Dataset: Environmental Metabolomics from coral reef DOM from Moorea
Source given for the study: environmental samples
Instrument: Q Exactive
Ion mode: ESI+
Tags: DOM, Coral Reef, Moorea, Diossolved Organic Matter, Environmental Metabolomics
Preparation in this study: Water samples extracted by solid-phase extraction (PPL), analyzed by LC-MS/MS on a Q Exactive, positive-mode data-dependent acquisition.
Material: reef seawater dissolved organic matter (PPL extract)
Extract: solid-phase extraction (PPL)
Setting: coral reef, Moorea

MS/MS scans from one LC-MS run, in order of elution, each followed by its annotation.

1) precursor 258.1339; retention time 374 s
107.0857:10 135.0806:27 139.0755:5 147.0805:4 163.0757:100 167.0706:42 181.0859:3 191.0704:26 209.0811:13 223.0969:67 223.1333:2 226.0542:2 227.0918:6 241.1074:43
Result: Likely formula C12H16O5 ([M+NH4]+, ion C12H20NO5+).
Fragment ions: 107.0857: C8H11+; 135.0806: C9H11O+; 139.0755: C8H11O2+; 163.0757: C10H11O2+ loss of C2H9NO3; 167.0706: C9H11O3+ loss of C3H9NO2; 191.0704: C11H11O3+ loss of CH9NO2; 209.0811: C11H13O4+ loss of CH7NO; 223.0969: C12H15O4+ loss of H2O + NH3; 227.0918: C11H15O5+ loss of CH5N; 241.1074: C12H17O5+ loss of NH3

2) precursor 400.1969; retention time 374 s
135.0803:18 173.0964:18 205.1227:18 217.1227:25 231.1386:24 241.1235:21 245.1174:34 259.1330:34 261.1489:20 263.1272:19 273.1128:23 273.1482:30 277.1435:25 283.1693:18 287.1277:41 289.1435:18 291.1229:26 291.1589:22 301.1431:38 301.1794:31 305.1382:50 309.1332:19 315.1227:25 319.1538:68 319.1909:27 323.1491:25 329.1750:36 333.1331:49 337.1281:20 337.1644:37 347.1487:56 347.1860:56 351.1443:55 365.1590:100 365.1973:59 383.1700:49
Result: Likely formula C19H26O8 ([M+NH4]+, ion C19H30NO8+).
Fragment ions: 135.0803: C9H11O+; 173.0964: C12H13O+; 205.1227: C13H17O2+; 217.1227: C14H17O2+; 231.1386: C15H19O2+; 241.1235: C16H17O2+; 259.1330: C16H19O3+; 261.1489: C16H21O3+; 263.1272: C15H19O4+; 273.1128: C16H17O4+; 273.1482: C17H21O3+; 277.1435: C16H21O4+; 287.1277: C17H19O4+; 289.1435: C17H21O4+; 291.1229: C16H19O5+; 291.1589: C17H23O4+; 301.1431: C18H21O4+ loss of CH9NO4; 305.1382: C17H21O5+ loss of C2H9NO3; 309.1332: C16H21O6+ loss of C3H9NO2; 315.1227: C18H19O5+ loss of CH11NO3; 319.1538: C18H23O5+ loss of CH7NO3; 323.1491: C17H23O6+ loss of C2H7NO2; 333.1331: C18H21O6+ loss of CH9NO2; 337.1281: C17H21O7+ loss of C2H9NO; 337.1644: C18H25O6+ loss of CH5NO2; 347.1487: C19H23O6+ loss of 2 H2O + NH3; 351.1443: C18H23O7+ loss of CH7NO; 365.1590: C19H25O7+ loss of H2O + NH3; 383.1700: C19H27O8+ loss of NH3

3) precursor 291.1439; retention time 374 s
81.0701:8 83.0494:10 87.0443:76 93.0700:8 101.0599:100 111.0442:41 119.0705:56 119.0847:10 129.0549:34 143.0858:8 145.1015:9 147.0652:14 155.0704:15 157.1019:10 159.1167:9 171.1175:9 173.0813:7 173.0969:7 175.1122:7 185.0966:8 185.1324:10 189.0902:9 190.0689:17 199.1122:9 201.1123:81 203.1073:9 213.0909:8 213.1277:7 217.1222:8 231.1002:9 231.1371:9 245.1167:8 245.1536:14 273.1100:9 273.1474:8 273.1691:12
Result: Likely formula C13H22O7 ([M+H]+, ion C13H23O7+).
Fragment ions: 81.0701: C6H9+; 83.0494: C5H7O+; 87.0443: C4H7O2+; 93.0700: C7H9+; 101.0599: C5H9O2+; 111.0442: C6H7O2+; 119.0705: C5H11O3+; 129.0549: C6H9O3+; 143.0858: C11H11+; 145.1015: C11H13+; 147.0652: C6H11O4+; 155.0704: C8H11O3+; 157.1019: C12H13+; 159.1167: C12H15+; 173.0813: C8H13O4+; 173.0969: C12H13O+; 175.1122: C12H15O+; 201.1123: C10H17O4+ loss of C3H6O3

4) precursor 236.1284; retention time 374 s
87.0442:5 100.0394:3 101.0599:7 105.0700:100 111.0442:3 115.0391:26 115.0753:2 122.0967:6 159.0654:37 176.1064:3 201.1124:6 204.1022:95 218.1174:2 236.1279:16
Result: Likely formula C13H17NO3 ([M+H]+, ion C13H18NO3+). Likely class: Fatty Acyls.
Fragment ions: 87.0442: C4H7O2+; 101.0599: C5H9O2+; 105.0700: C8H9+; 115.0391: C5H7O3+; 122.0967: C8H12N+; 204.1022: C12H14NO2+ loss of CH4O; 236.1279: C13H18NO3+ precursor
Structure candidates for C13H17NO3 [M+H]+, most likely first: methyl 4-oxo-4-(2-phenylethylamino)butanoate, COC(=O)CCC(=O)NCCc1ccccc1 (in silico): 14%; 5-oxo-5-(2-phenylethylamino)pentanoic acid, O=C(O)CCCC(=O)NCCc1ccccc1: 5%; not listed: 81%

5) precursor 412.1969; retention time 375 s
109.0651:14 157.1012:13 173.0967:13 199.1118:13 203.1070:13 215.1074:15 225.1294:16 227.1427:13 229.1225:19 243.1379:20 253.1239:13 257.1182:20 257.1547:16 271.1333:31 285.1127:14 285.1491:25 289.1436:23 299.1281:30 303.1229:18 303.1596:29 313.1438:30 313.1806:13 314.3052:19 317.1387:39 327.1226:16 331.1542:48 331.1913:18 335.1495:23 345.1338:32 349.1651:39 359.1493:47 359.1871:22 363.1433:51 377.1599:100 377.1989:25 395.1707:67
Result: Likely formula C20H26O8 ([M+NH4]+, ion C20H30NO8+).
Fragment ions: 109.0651: C7H9O+; 157.1012: C12H13+; 173.0967: C12H13O+; 199.1118: C14H15O+; 203.1070: C13H15O2+; 215.1074: C14H15O2+; 227.1427: C16H19O+; 229.1225: C15H17O2+; 243.1379: C16H19O2+; 257.1547: C17H21O2+; 271.1333: C17H19O3+; 285.1127: C17H17O4+; 285.1491: C18H21O3+; 289.1436: C17H21O4+; 299.1281: C18H19O4+; 303.1229: C17H19O5+; 303.1596: C18H23O4+; 313.1438: C19H21O4+ loss of CH9NO4; 317.1387: C18H21O5+ loss of C2H9NO3; 327.1226: C19H19O5+ loss of CH11NO3; 331.1542: C19H23O5+ loss of CH7NO3; 335.1495: C18H23O6+ loss of C2H7NO2; 345.1338: C19H21O6+ loss of CH9NO2; 349.1651: C19H25O6+ loss of CH5NO2; 359.1493: C20H23O6+ loss of 2 H2O + NH3; 363.1433: C19H23O7+ loss of CH7NO; 377.1599: C20H25O7+ loss of H2O + NH3; 395.1707: C20H27O8+ loss of NH3

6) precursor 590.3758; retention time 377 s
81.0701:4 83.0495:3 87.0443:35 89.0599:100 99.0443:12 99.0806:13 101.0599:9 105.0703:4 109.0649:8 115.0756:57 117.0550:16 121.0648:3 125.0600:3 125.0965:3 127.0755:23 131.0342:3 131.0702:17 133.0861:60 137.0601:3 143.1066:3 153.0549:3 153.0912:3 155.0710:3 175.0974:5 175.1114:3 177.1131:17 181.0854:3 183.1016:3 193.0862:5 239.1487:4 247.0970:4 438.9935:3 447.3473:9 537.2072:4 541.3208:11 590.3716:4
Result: Likely formula C26H52O13 ([M+NH4]+, ion C26H56NO13+). Likely class: Organooxygen compounds.
Fragment ions: 87.0443: C4H7O2+; 89.0599: C4H9O2+; 99.0443: C5H7O2+; 99.0806: C6H11O+; 101.0599: C5H9O2+; 109.0649: C7H9O+; 115.0756: C6H11O2+; 117.0550: C5H9O3+; 127.0755: C7H11O2+; 131.0702: C6H11O3+; 133.0861: C6H13O3+; 175.0974: C8H15O4+; 177.1131: C8H17O4+; 193.0862: C11H13O3+; 541.3208: C25H49O12+ loss of CH7NO; 590.3716: C26H56NO13+ precursor
Structure candidates for C26H52O13 [M+NH4]+, most likely first: C=COCCOCCOCCOCCOCCOCCOCCOCCOCCOCCOCCOCCO: 25%; C=CCOCC(O)COCCOCCOCCOCCOCCOCCOCCOCCOCCOCCO: 4%; not listed: 71%

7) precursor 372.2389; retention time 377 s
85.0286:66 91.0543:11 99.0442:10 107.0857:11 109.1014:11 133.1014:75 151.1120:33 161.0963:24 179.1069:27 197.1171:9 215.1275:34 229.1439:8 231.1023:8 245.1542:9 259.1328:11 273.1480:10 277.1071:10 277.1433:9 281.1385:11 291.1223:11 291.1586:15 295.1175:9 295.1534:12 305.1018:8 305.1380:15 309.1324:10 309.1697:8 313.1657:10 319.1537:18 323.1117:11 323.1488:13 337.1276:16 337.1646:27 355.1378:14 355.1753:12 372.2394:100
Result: The ion is C19H34NO6+.
Fragment ions: 85.0286: C4H5O2+; 91.0543: C7H7+; 99.0442: C5H7O2+; 107.0857: C8H11+; 109.1014: C8H13+; 133.1014: C10H13+; 151.1120: C10H15O+; 161.0963: C11H13O+; 179.1069: C11H15O2+; 197.1171: C11H17O3+; 215.1275: C11H19O4+; 229.1439: C12H21O4+; 245.1542: C16H21O2+; 259.1328: C16H19O3+; 273.1480: C17H21O3+ loss of C2H13NO3; 277.1433: C16H21O4+ loss of C3H13NO2; 291.1586: C17H23O4+ loss of C2H11NO2; 295.1534: C16H23O5+ loss of C3H11NO; 309.1697: C17H25O5+ loss of C2H9NO; 313.1657: C16H25O6+ loss of C3H9N; 372.2394: C19H34NO6+ precursor

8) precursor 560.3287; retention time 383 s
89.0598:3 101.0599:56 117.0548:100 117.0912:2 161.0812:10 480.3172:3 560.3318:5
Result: Likely formula C24H46O13 ([M+NH4]+, ion C24H50NO13+). Likely class: Carboxylic acids and derivatives.
Fragment ions: 101.0599: C5H9O2+; 117.0548: C5H9O3+; 161.0812: C7H13O4+; 560.3318: C24H50NO13+ precursor
Structure candidates for C24H46O13 [M+NH4]+, most likely first: CCOC(=O)CCOCCOCCOCCOCCOCCOCCOCCOCCOCC(=O)OC: 10%; COC(=O)CCCOCCOCCOCCOCCOCCOCCOCCOCCOCC(=O)OC (in silico): 4%; COC(=O)COCCOCCOCCOCCOCCOCCOCCOCCOCCOCC(C)=O (in silico): 3%; not listed: 83%

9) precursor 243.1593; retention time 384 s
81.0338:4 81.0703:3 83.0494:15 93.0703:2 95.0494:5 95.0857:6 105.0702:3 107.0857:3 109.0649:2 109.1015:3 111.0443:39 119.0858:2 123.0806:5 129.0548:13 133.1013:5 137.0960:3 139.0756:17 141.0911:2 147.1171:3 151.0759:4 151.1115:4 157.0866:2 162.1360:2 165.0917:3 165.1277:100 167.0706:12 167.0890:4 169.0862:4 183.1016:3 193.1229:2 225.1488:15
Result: Likely formula C13H22O4 ([M+H]+, ion C13H23O4+).
Fragment ions: 83.0494: C5H7O+; 95.0494: C6H7O+; 95.0857: C7H11+; 111.0443: C6H7O2+; 123.0806: C8H11O+; 129.0548: C6H9O3+; 133.1013: C10H13+; 139.0756: C8H11O2+; 165.1277: C11H17O+ loss of C2H6O3; 225.1488: C13H21O3+ loss of H2O

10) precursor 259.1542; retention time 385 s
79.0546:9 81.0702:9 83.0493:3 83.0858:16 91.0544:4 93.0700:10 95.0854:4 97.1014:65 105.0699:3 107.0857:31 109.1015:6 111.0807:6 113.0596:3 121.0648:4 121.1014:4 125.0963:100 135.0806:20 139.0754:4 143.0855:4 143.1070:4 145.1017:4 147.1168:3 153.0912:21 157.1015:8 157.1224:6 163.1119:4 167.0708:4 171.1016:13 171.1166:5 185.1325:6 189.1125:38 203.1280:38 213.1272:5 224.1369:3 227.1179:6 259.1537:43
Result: The ion is C13H23O5+.
Fragment ions: 79.0546: C6H7+; 81.0702: C6H9+; 83.0858: C6H11+; 93.0700: C7H9+; 95.0854: C7H11+; 97.1014: C7H13+; 107.0857: C8H11+; 109.1015: C8H13+; 111.0807: C7H11O+; 125.0963: C8H13O+; 135.0806: C9H11O+; 143.1070: C8H15O2+; 145.1017: C11H13+; 153.0912: C9H13O2+; 157.1015: C12H13+; 157.1224: C9H17O2+; 171.1016: C9H15O3+ loss of C4H8O2; 189.1125: C9H17O4+ loss of C4H6O; 203.1280: C10H19O4+ loss of C3H4O; 259.1537: C13H23O5+ precursor

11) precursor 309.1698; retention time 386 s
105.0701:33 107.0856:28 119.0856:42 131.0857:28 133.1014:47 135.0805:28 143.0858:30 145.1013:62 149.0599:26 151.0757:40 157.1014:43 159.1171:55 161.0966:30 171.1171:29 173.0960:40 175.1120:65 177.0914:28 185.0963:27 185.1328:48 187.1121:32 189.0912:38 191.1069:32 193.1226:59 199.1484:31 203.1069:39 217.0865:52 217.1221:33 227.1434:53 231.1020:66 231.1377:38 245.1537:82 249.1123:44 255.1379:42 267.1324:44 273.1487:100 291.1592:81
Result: Likely formula C17H24O5 ([M+H]+, ion C17H25O5+). Likely class: Prenol lipids.
Fragment ions: 105.0701: C8H9+; 107.0856: C8H11+; 119.0856: C9H11+; 131.0857: C10H11+; 133.1014: C10H13+; 135.0805: C9H11O+; 143.0858: C11H11+; 145.1013: C11H13+; 149.0599: C9H9O2+; 151.0757: C9H11O2+; 157.1014: C12H13+; 159.1171: C12H15+; 161.0966: C11H13O+; 171.1171: C13H15+; 173.0960: C12H13O+; 175.1120: C12H15O+; 177.0914: C11H13O2+; 185.1328: C14H17+; 187.1121: C13H15O+; 189.0912: C12H13O2+; 191.1069: C12H15O2+; 193.1226: C12H17O2+; 199.1484: C15H19+; 203.1069: C13H15O2+; 217.1221: C14H17O2+ loss of C3H8O3; 227.1434: C16H19O+ loss of CH6O4; 231.1020: C14H15O3+ loss of C3H10O2; 231.1377: C15H19O2+ loss of C2H6O3; 245.1537: C16H21O2+ loss of CH2O2 + H2O; 249.1123: C14H17O4+ loss of C3H8O; 255.1379: C17H19O2+ loss of 3 H2O; 273.1487: C17H21O3+ loss of 2 H2O; 291.1592: C17H23O4+ loss of H2O

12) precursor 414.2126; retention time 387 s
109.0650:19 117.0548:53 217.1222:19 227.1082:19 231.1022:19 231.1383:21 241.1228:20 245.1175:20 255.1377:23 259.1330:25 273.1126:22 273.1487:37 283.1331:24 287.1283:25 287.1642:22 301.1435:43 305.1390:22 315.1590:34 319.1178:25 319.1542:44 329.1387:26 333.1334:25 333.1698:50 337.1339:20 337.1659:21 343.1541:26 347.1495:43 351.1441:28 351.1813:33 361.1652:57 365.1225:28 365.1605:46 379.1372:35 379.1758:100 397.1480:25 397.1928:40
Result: Likely formula C20H28O8 ([M+NH4]+, ion C20H32NO8+).
Fragment ions: 109.0650: C7H9O+; 117.0548: C5H9O3+; 217.1222: C14H17O2+; 231.1383: C15H19O2+; 255.1377: C17H19O2+; 273.1487: C17H21O3+; 283.1331: C18H19O3+; 287.1283: C17H19O4+; 287.1642: C18H23O3+; 301.1435: C18H21O4+; 305.1390: C17H21O5+; 315.1590: C19H23O4+ loss of CH9NO4; 319.1178: C17H19O6+ loss of C3H13NO2; 319.1542: C18H23O5+ loss of C2H9NO3; 329.1387: C19H21O5+ loss of CH11NO3; 333.1334: C18H21O6+ loss of C2H11NO2; 333.1698: C19H25O5+ loss of CH7NO3; 337.1659: C18H25O6+ loss of C2H7NO2; 343.1541: C20H23O5+ loss of H9NO3; 347.1495: C19H23O6+ loss of CH9NO2; 351.1441: C18H23O7+ loss of C2H9NO; 351.1813: C19H27O6+ loss of CH5NO2; 361.1652: C20H25O6+ loss of 2 H2O + NH3; 365.1605: C19H25O7+ loss of CH7NO; 379.1758: C20H27O7+ loss of H2O + NH3

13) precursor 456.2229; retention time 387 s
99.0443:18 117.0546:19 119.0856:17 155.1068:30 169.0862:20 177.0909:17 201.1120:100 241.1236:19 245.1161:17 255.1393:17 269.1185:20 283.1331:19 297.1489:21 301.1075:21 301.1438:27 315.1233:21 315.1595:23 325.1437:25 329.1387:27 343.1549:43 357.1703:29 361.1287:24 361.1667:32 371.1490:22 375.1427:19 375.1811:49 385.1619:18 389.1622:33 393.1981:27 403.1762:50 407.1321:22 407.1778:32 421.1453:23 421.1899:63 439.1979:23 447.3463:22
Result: Likely formula C22H30O9 ([M+NH4]+, ion C22H34NO9+).
Fragment ions: 99.0443: C5H7O2+; 117.0546: C5H9O3+; 119.0856: C9H11+; 155.1068: C9H15O2+; 169.0862: C9H13O3+; 177.0909: C11H13O2+; 201.1120: C10H17O4+; 241.1236: C16H17O2+; 297.1489: C19H21O3+; 315.1595: C19H23O4+; 325.1437: C20H21O4+; 329.1387: C19H21O5+; 343.1549: C20H23O5+; 357.1703: C21H25O5+ loss of CH9NO4; 361.1287: C19H21O7+ loss of C3H13NO2; 361.1667: C20H25O6+ loss of C2H9NO3; 371.1490: C21H23O6+ loss of CH11NO3; 375.1811: C21H27O6+ loss of CH7NO3; 403.1762: C22H27O7+ loss of 2 H2O + NH3; 439.1979: C22H31O9+ loss of NH3

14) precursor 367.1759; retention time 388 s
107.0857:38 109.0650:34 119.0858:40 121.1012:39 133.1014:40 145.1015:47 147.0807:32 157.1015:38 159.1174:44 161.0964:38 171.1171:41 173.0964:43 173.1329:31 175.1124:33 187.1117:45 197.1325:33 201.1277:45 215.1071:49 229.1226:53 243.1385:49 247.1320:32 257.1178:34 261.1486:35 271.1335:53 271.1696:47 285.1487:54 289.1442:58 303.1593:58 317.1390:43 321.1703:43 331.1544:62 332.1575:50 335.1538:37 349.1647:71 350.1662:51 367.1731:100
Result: No confident match or formula.

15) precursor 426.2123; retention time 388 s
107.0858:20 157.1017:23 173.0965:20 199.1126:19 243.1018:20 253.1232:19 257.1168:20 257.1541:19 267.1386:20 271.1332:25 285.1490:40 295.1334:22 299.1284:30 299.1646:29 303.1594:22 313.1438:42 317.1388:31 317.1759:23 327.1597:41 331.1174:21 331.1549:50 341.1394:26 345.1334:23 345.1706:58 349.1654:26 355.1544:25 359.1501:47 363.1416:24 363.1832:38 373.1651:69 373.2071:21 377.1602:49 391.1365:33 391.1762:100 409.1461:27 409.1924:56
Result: Likely formula C21H28O8 ([M+NH4]+, ion C21H32NO8+).
Fragment ions: 107.0858: C8H11+; 157.1017: C12H13+; 173.0965: C12H13O+; 199.1126: C14H15O+; 257.1541: C17H21O2+; 267.1386: C18H19O2+; 285.1490: C18H21O3+; 295.1334: C19H19O3+; 299.1284: C18H19O4+; 299.1646: C19H23O3+; 303.1594: C18H23O4+; 313.1438: C19H21O4+; 317.1388: C18H21O5+; 317.1759: C19H25O4+; 327.1597: C20H23O4+ loss of CH9NO4; 331.1174: C18H19O6+ loss of C3H13NO2; 331.1549: C19H23O5+ loss of C2H9NO3; 341.1394: C20H21O5+ loss of CH11NO3; 345.1334: C19H21O6+ loss of C2H11NO2; 345.1706: C20H25O5+ loss of CH7NO3; 349.1654: C19H25O6+ loss of C2H7NO2; 355.1544: C21H23O5+ loss of H9NO3; 359.1501: C20H23O6+ loss of CH9NO2; 373.1651: C21H25O6+ loss of 2 H2O + NH3; 377.1602: C20H25O7+ loss of CH7NO; 391.1762: C21H27O7+ loss of H2O + NH3

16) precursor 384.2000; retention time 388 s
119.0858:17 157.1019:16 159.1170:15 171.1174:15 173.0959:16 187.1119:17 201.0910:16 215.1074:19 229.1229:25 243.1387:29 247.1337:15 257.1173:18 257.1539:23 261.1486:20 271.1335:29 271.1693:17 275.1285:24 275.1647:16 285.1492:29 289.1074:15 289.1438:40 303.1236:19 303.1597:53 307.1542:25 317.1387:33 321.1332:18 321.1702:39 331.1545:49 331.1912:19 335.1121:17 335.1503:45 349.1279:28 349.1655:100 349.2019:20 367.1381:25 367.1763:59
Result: Likely formula C19H26O7 ([M+NH4]+, ion C19H30NO7+).
Fragment ions: 119.0858: C9H11+; 157.1019: C12H13+; 159.1170: C12H15+; 171.1174: C13H15+; 173.0959: C12H13O+; 187.1119: C13H15O+; 201.0910: C13H13O2+; 243.1387: C16H19O2+; 247.1337: C15H19O3+; 257.1173: C16H17O3+; 257.1539: C17H21O2+; 261.1486: C16H21O3+; 271.1335: C17H19O3+; 271.1693: C18H23O2+; 275.1285: C16H19O4+; 275.1647: C17H23O3+; 285.1492: C18H21O3+ loss of CH9NO4; 289.1074: C16H17O5+ loss of C3H13NO2; 289.1438: C17H21O4+ loss of C2H9NO3; 303.1236: C17H19O5+ loss of C2H11NO2; 303.1597: C18H23O4+ loss of CH7NO3; 307.1542: C17H23O5+ loss of C2H7NO2; 317.1387: C18H21O5+ loss of CH9NO2; 321.1332: C17H21O6+ loss of C2H9NO; 321.1702: C18H25O5+ loss of CH5NO2; 331.1545: C19H23O5+ loss of 2 H2O + NH3; 335.1503: C18H23O6+ loss of CH7NO; 349.1655: C19H25O6+ loss of H2O + NH3; 367.1763: C19H27O7+ loss of NH3

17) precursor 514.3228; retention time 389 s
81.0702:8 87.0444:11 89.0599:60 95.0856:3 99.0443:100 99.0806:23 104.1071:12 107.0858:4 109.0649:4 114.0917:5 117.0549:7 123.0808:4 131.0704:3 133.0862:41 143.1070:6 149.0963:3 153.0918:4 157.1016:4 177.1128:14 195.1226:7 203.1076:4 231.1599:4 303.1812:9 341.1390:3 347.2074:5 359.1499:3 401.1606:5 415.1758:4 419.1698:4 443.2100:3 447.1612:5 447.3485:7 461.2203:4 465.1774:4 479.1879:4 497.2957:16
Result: Likely formula C23H44O11 ([M+NH4]+, ion C23H48NO11+).
Fragment ions: 81.0702: C6H9+; 87.0444: C4H7O2+; 89.0599: C4H9O2+; 99.0443: C5H7O2+; 99.0806: C6H11O+; 107.0858: C8H11+; 117.0549: C5H9O3+; 123.0808: C8H11O+; 133.0862: C6H13O3+; 143.1070: C8H15O2+; 177.1128: C8H17O4+; 195.1226: C8H19O5+; 231.1599: C12H23O4+; 497.2957: C23H45O11+ loss of NH3

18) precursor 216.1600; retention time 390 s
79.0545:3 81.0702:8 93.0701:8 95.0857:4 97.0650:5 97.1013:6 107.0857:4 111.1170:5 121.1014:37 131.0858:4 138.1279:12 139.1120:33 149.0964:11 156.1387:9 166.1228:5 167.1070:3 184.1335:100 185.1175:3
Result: Likely formula C11H21NO3 ([M+H]+, ion C11H22NO3+). Likely class: Fatty Acyls.
Fragment ions: 81.0702: C6H9+; 93.0701: C7H9+; 97.0650: C6H9O+; 97.1013: C7H13+; 111.1170: C8H15+; 121.1014: C9H13+ loss of C2H9NO3; 138.1279: C9H16N+ loss of C2H6O3; 139.1120: C9H15O+ loss of C2H7NO2; 149.0964: C10H13O+ loss of CH9NO2; 156.1387: C9H18NO+ loss of C2H4O2; 166.1228: C10H16NO+ loss of CH6O2; 184.1335: C10H18NO2+ loss of CH4O
